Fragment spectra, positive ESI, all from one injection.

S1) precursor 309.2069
55.055; 0.13 "C4H7+"
67.054; 0.16 "C5H7+"
79.054; 0.13 "C6H7+"
81.070; 0.10 "C6H9+"
93.070; 0.09 "C7H9+"
107.086; 0.13 "C8H11+"
165.091; 1.00 "C10H13O2+"
171.102; 0.10 "C9H15O3+"
193.123; 0.25 "C12H17O2+"
291.196; 0.78 "C18H27O3+ (H2O lost)"
Which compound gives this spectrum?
Level 3: related to FA 18:4;O, with +O (+15.9949 Da). So [M+H]+ of C18H28O4. The link is tentative. RT 7.3 min.

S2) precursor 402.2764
95.085; 0.09 "C7H11+"
122.072; 0.08 "C6H8N3+"
123.080; 0.09 "C8H11O+"
150.067; 0.15 "C7H8N3O+"
151.075; 1.00 "C9H11O2+"
152.083; 0.08 "C7H10N3O+"
189.091; 0.06 "C12H13O2+"
191.106; 0.19 "C12H15O2+"
384.265; 0.07 "C23H34N3O2+ (H2O lost)"
402.276; 0.73 "C23H36N3O3+ (precursor)"
What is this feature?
Ion C23H36N3O3+; neutral C23H35N3O3, RDBE 8; structure open. RT 8.0 min.

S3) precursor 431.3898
57.070; 0.05 "C4H9+"
81.070; 0.05 "C6H9+"
105.070; 0.06 "C8H9+"
121.102; 0.07 "C9H13+"
149.096; 1.00 "C10H13O+"
151.076; 0.15 "C9H11O2+"
165.091; 0.18 "C10H13O2+"
175.112; 0.05 "C12H15O+"
189.128; 0.48 "C13H17O+"
413.379; 0.09 "C29H49O+ (H2O lost)"
Which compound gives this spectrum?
Composition C29H51O2+; not identified further. Class: Prenol lipids. RT 8.6 min.

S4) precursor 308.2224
55.055; 0.15 "C4H7+"
71.086; 0.29 "C5H11+"
79.054; 0.12 "C6H7+"
80.050; 0.10 "C5H6N+"
81.070; 0.11 "C6H9+"
99.080; 0.19 "C6H11O+"
164.107; 0.90 "C10H14NO+"
192.139; 1.00 "C12H18NO+"
290.212; 0.59 "C18H28NO2+ (H2O lost)"
308.224; 0.33 "C18H30NO3+ (precursor)"
Identity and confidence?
Composition C18H30NO3+; not identified further. RT 7.2 min.

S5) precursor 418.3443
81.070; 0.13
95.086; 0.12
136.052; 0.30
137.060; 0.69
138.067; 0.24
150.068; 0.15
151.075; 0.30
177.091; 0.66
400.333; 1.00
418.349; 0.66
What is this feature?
No confident match or formula. RT 9.0 min.

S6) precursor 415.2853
81.070; 0.20 "C6H9+"
95.086; 0.19 "C7H11+"
119.086; 0.16 "C9H11+"
149.096; 0.17 "C10H13O+"
165.091; 1.00 "C10H13O2+"
177.091; 0.13 "C11H13O2+"
203.107; 0.20 "C13H15O2+"
205.122; 0.20 "C13H17O2+"
397.276; 0.11 "C26H37O3+ (H2O lost)"
415.282; 0.24 "C26H39O4+ (precursor)"
Best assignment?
Composition C26H39O4+; not identified further. RT 7.7 min.

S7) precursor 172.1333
55.055; 0.09 "C4H7+"
59.049; 0.07 "C3H7O+"
67.054; 0.85 "C5H7+"
72.044; 0.05
81.070; 0.11 "C6H9+ (C3H9NO2 lost)"
83.086; 0.09 "C6H11+ (C3H7NO2 lost)"
95.085; 0.07 "C7H11+ (C2H7NO2 lost)"
109.101; 1.00 "C8H13+ (CH5NO2 lost)"
119.086; 0.06 "C9H11+ (2 H2O + NH3 lost)"
155.107; 0.16 "C9H15O2+ (NH3 lost)"
Identity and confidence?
Composition C9H18NO2+; not identified further. RT 8.1 min.

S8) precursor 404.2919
95.085; 0.09 "C7H11+"
105.070; 0.06 "C8H9+"
122.073; 0.06
123.081; 0.10 "C8H11O+"
150.067; 0.19
151.075; 1.00 "C9H11O2+"
152.083; 0.07 "C7H10N3O+"
191.107; 0.15 "C12H15O2+"
386.282; 0.14 "C23H36N3O2+ (H2O lost)"
404.291; 0.81 "C23H38N3O3+ (precursor)"
Identity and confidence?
Level 4: C23H37N3O3 | [M+H]+. RT 8.2 min.

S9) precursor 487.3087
67.054; 0.10 "C5H7+"
81.070; 0.20 "C6H9+"
93.070; 0.11 "C7H9+"
95.086; 0.25 "C7H11+"
107.086; 0.09 "C8H11+"
109.102; 0.12 "C8H13+"
154.063; 0.10 "C8H10O3+•"
197.081; 1.00 "C10H13O4+"
237.112; 0.11 "C13H17O4+"
487.312; 0.16
Best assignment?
Composition C29H43O6+; not identified further. RT 8.5 min.

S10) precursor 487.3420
67.054; 0.25 "C5H7+"
81.070; 0.36 "C6H9+"
93.070; 0.22 "C7H9+"
95.085; 0.26 "C7H11+"
109.101; 0.18 "C8H13+"
145.029; 0.53 "C9H5O2+"
177.055; 1.00 "C10H9O3+"
279.232; 0.19 "C18H31O2+"
469.333; 0.18 "C30H45O4+ (H2O lost)"
487.344; 0.28 "C30H47O5+ (precursor)"
Annotation?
Composition C30H47O5+; not identified further. RT 7.1 min.

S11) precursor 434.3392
81.070; 0.14 "C6H9+"
109.101; 0.12 "C8H13+"
121.065; 0.11 "C8H9O+"
136.052; 0.25 "C8H8O2+•"
137.060; 0.75 "C8H9O2+"
138.067; 0.28 "C8H10O2+•"
177.091; 0.54 "C11H13O2+"
398.317; 0.23 "C25H40N3O+ (2 H2O lost)"
416.328; 1.00 "C25H42N3O2+ (H2O lost)"
434.339; 0.11 "C25H44N3O3+ (precursor)"
Best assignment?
Best formula C25H43N3O3 as [M+H]+; not identified further. RT 8.2 min.

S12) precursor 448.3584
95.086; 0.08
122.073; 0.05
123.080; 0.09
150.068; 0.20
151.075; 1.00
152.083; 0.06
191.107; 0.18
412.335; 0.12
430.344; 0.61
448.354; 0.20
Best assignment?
Unknown. RT 8.4 min.

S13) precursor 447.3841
69.070; 0.07 "C5H9+"
81.070; 0.07 "C6H9+"
95.086; 0.08 "C7H11+"
149.096; 1.00 "C10H13O+"
151.076; 0.32 "C9H11O2+"
174.104; 0.08
175.112; 0.14 "C12H15O+"
189.128; 0.83 "C13H17O+"
203.143; 0.13 "C14H19O+"
411.365; 0.12 "C29H47O+ (2 H2O lost)"
Best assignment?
Composition C29H51O3+; not identified further. RT 7.5 min.

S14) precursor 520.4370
57.070; 0.20 "C4H9+"
69.070; 0.15 "C5H9+"
85.101; 0.12 "C6H13+"
95.086; 0.16 "C7H11+"
107.085; 0.14 "C8H11+"
109.101; 0.13 "C8H13+"
159.080; 0.17 "C11H11O+"
299.201; 0.15
439.355; 0.51
457.368; 1.00 "C30H49O3+ (C2H9NO lost)"
Annotation?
Likely formula C32H54O4 ([M+NH4]+, ion C32H58NO4+). RT 8.6 min.
Structure candidates for C32H54O4 [M+NH4]+, most likely first: 14% diethyl 3,5-didecylbenzene-1,2-dicarboxylate, CCCCCCCCCCc1cc(CCCCCCCCCC)c(C(=O)OCC)c(C(=O)OCC)c1; 86% something else

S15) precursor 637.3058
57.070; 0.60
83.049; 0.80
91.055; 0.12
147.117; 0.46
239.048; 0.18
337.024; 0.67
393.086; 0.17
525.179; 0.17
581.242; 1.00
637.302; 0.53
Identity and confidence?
Unknown. RT 8.7 min.

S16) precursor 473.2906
81.070; 0.04 "C6H9+"
89.038; 0.05 "C7H5+"
95.085; 0.05 "C7H11+"
109.101; 0.03
117.033; 0.19 "C8H5O+"
145.028; 0.49 "C9H5O2+"
149.059; 0.06 "C9H9O2+"
177.055; 1.00 "C10H9O3+"
What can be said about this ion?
Composition C28H41O6+; not identified further. RT 8.1 min.

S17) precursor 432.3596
95.085; 0.04 "C7H11+"
105.070; 0.05 "C8H9+"
122.073; 0.07
123.080; 0.06 "C8H11O+"
150.068; 0.23 "C9H10O2+•"
151.075; 0.86 "C9H11O2+"
152.083; 0.05
191.107; 0.20 "C12H15O2+"
414.348; 1.00 "C26H44N3O+ (H2O lost)"
432.365; 0.05
Best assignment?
Best formula C26H45N3O2 as [M+H]+; not identified further. RT 9.2 min.

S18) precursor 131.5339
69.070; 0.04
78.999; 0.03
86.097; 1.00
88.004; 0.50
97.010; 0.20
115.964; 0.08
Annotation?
No confident match or formula. RT 7.7 min.

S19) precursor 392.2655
55.055; 0.97 "C4H7+"
67.054; 1.00 "C5H7+"
79.054; 0.58 "C6H7+"
81.070; 0.54 "C6H9+"
97.101; 0.65 "C7H13+"
107.086; 0.39 "C8H11+"
109.101; 0.81 "C8H13+"
125.097; 0.64 "C8H13O+"
173.118; 0.48 "C9H17O3+"
189.112; 0.46 "C9H17O4+"
Annotation?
Likely formula C19H34O7 ([M+NH4]+, ion C19H38NO7+). RT 7.4 min.
Structure candidates for C19H34O7 [M+NH4]+, most likely first: 18% COC(=O)CCCCCCCC1OOC(CCCCCCCC(=O)O)O1 (in silico); 82% something else

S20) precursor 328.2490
55.018; 0.71 "C3H3O+"
55.055; 0.43 "C4H7+"
67.054; 0.40 "C5H7+"
81.070; 0.36 "C6H9+"
93.070; 0.23 "C7H9+"
95.086; 0.21 "C7H11+"
125.096; 1.00 "C8H13O+"
151.112; 0.24 "C10H15O+"
275.201; 0.34 "C18H27O2+ (2 H2O + NH3 lost)"
293.211; 0.35 "C18H29O3+ (H2O + NH3 lost)"
Which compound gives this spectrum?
Composition C18H34NO4+; not identified further. RT 7.3 min.

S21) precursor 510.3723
93.070; 0.12 "C7H9+"
95.086; 0.16 "C7H11+"
105.070; 0.16 "C8H9+"
121.101; 0.12 "C9H13+"
133.102; 0.11 "C10H13+"
142.026; 1.00 "C2H9NO4P+"
147.117; 0.18 "C11H15+"
165.091; 0.22
166.094; 0.16
369.351; 0.35 "C27H45+"
Identity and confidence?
C29H52NO4P, [M+H]+: CC(C)CCCC(C)C1CCC2C3CC=C4CC(OP(=O)(O)OCCN)CCC4(C)C3CCC12C or an isomer (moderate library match). RT 8.9 min.

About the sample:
Sample origin: Mus musculus
Mass spectrometer: Q Exactive
Project: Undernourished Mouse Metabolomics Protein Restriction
